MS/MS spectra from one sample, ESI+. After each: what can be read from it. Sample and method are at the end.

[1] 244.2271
> Masse 244.2275 Int. 0.158 "precursor"
> Masse 226.2161 Int. 0.410 "C14H28NO+ (H2O lost)"
> Masse 226.1812 Int. 0.083
> Masse 115.0387 Int. 0.054
> Masse 100.0755 Int. 0.081 "C5H10NO+"
> Masse 85.1011 Int. 0.352 "C6H13+"
> Masse 71.0855 Int. 0.578 "C5H11+"
> Masse 62.0602 Int. 1.000 "C2H8NO+"
> Masse 57.0701 Int. 0.685 "C4H9+"
ID: Lipid: NAE 12:0 (C14H29NO2, [M+H]+). CE 27.5.

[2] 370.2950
> Masse 370.2946 Int. 0.658 "precursor"
> Masse 355.0697 Int. 0.023
> Masse 311.2208 Int. 0.078 "C18H31O4+ (C3H9N lost)"
> Masse 285.0089 Int. 0.029
> Masse 268.2633 Int. 0.046 "C17H34NO+"
> Masse 209.1900 Int. 0.032
> Masse 191.1790 Int. 0.039
> Masse 144.1018 Int. 0.024
> Masse 135.1169 Int. 0.022
> Masse 121.1011 Int. 0.032
> Masse 91.0572 Int. 0.051
> Masse 85.0283 Int. 1.000 "C4H5O2+"
> Masse 69.0429 Int. 0.022
> Masse 60.0809 Int. 0.142 "C3H10N+"
ID: Lipid: CAR 14:1 (C21H39NO4, [M+H]+). Double-bond position and branching are not determined. CE 27.5.

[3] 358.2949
> Masse 358.2945 Int. 0.633 "precursor"
> Masse 299.2211 Int. 0.127 "C17H31O4+ (C3H9N lost)"
> Masse 85.0283 Int. 1.000 "C4H5O2+"
> Masse 69.0238 Int. 0.088
> Masse 60.0810 Int. 0.125 "C3H10N+"
ID: Ion formula C20H40NO4+; adduct and structure open. Class: Fatty Acyls. Estimated probability 1.00. CE 27.5.

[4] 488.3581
> Masse 359.2061 Int. 0.461 "C18H31O7+"
> Masse 277.2155 Int. 0.262
> Masse 165.0908 Int. 0.500 "C10H13O2+"
> Masse 133.0857 Int. 0.549
> Masse 121.0646 Int. 0.382 "C8H9O+"
> Masse 89.0595 Int. 0.864
> Masse 74.0963 Int. 1.000
> Masse 57.0700 Int. 0.375 "C4H9+"
ID: Ion formula C26H50NO7+; adduct and structure open. Estimated probability 1.00. CE 27.5.

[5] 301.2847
> Masse 301.2852 Int. 0.106 "precursor"
> Masse 241.2341 Int. 0.046
> Masse 240.2319 Int. 1.000 "C15H30NO+ (C2H7NO lost)"
ID: C17H37N2O2+; most likely C17H36N2O2 as [M+H]+. No structure assigned. Estimated probability 0.97. CE 27.5.
Ranked candidates for C17H36N2O2 [M+H]+: lauramidopropyl dimethylamine oxide, CCCCCCCCCCCC(=O)NCCC[N+](C)(C)[O-] (35%); N-[3-(2-hydroxyethylamino)propyl]dodecanamide, CCCCCCCCCCCC(=O)NCCCNCCO (5%); other (60%)

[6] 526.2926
> Masse 386.2762 Int. 0.066
> Masse 385.2731 Int. 1.000 "C25H37O3+"
> Masse 145.1007 Int. 0.067 "C11H13+"
> Masse 133.1008 Int. 0.074 "C10H13+"
> Masse 131.0853 Int. 0.088 "C10H11+"
> Masse 119.0852 Int. 0.097 "C9H11+"
> Masse 117.0695 Int. 0.073 "C9H9+"
> Masse 105.0699 Int. 0.117 "C8H9+"
> Masse 95.0853 Int. 0.106 "C7H11+"
> Masse 93.0698 Int. 0.155 "C7H9+"
> Masse 91.0541 Int. 0.175 "C7H7+"
> Masse 81.0698 Int. 0.138 "C6H9+"
> Masse 79.0541 Int. 0.183 "C6H7+"
> Masse 67.0542 Int. 0.170 "C5H7+"
ID: Lipid: LPE 22:6 (C27H44NO7P, [M+H]+). CE 27.5.

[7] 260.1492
> Masse 260.1489 Int. 0.829 "precursor"
> Masse 242.2482 Int. 0.161
> Masse 201.0754 Int. 0.151 "C9H13O5+ (C3H9N lost)"
> Masse 99.0439 Int. 0.184 "C5H7O2+"
> Masse 85.0283 Int. 1.000 "C4H5O2+"
ID: Ion formula C12H22NO5+; adduct and structure open. Class: Fatty Acyls. Estimated probability 1.00. CE 27.5.

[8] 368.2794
> Masse 368.2787 Int. 0.630 "precursor"
> Masse 101.0595 Int. 0.764 "C5H9O2+"
> Masse 85.0282 Int. 1.000 "C4H5O2+"
> Masse 69.0685 Int. 0.581
ID: Ion formula C21H38NO4+; adduct and structure open. Class: Fatty Acyls. Estimated probability 0.99. CE 27.5.

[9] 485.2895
> Masse 171.1018 Int. 0.015
> Masse 149.0957 Int. 0.036 "C10H13O+"
> Masse 147.0799 Int. 0.025 "C10H11O+"
> Masse 134.1040 Int. 0.025
> Masse 133.1010 Int. 1.000 "C10H13+"
> Masse 105.0697 Int. 0.037 "C8H9+"
> Masse 91.0541 Int. 0.127 "C7H7+"
> Masse 69.0044 Int. 0.016
ID: Level 3: C29H40O6 | [M+H]+ | CCCc1ccc(C2OC(C(O)CO)C3OC(c4ccc(CCC)cc4)OC(CCC)C3O2)cc1 or isomer. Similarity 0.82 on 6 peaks. CE 27.5.

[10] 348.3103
> Masse 348.3105 Int. 1.000 "precursor"
> Masse 300.2897 Int. 0.076 "C18H38NO2+ (CH4O2 lost)"
> Masse 256.2631 Int. 0.164 "C16H34NO+ (C3H8O3 lost)"
> Masse 166.1072 Int. 0.067 "C6H16NO4+"
> Masse 144.1016 Int. 0.034 "C7H14NO2+"
> Masse 88.0756 Int. 0.053 "C4H10NO+"
> Masse 86.0599 Int. 0.039 "C4H8NO+"
> Masse 68.9533 Int. 0.036
> Masse 58.0653 Int. 0.036 "C3H8N+"
ID: Ion formula C19H42NO4+; adduct and structure open. Estimated probability 0.98. CE 27.5.

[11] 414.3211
> Masse 414.3207 Int. 1.000 "precursor"
> Masse 211.2051 Int. 0.111 "C14H27O+"
> Masse 193.1946 Int. 0.088 "C14H25+"
> Masse 137.1322 Int. 0.075 "C10H17+"
> Masse 123.1165 Int. 0.126
> Masse 119.0854 Int. 0.324 "C9H11+"
> Masse 111.1167 Int. 0.082 "C8H15+"
> Masse 109.1010 Int. 0.155 "C8H13+"
> Masse 97.1010 Int. 0.128 "C7H13+"
> Masse 95.0853 Int. 0.242 "C7H11+"
> Masse 85.0283 Int. 0.296 "C4H5O2+"
> Masse 81.0698 Int. 0.148 "C6H9+"
> Masse 69.0699 Int. 0.070 "C5H9+"
> Masse 60.0809 Int. 0.107 "C3H10N+"
ID: acylcarnitine; CAR 16:1;O; C23H43NO5; [M+H]+. The places of the oxygens and of any double bond are not determined. CE 27.5.

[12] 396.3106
> Masse 396.3099 Int. 0.807 "precursor"
> Masse 101.0594 Int. 0.089 "C5H9O2+"
> Masse 85.0283 Int. 1.000 "C4H5O2+"
> Masse 60.0809 Int. 0.169 "C3H10N+"
ID: Ion formula C23H42NO4+; adduct and structure open. Estimated probability 0.96. CE 27.5.
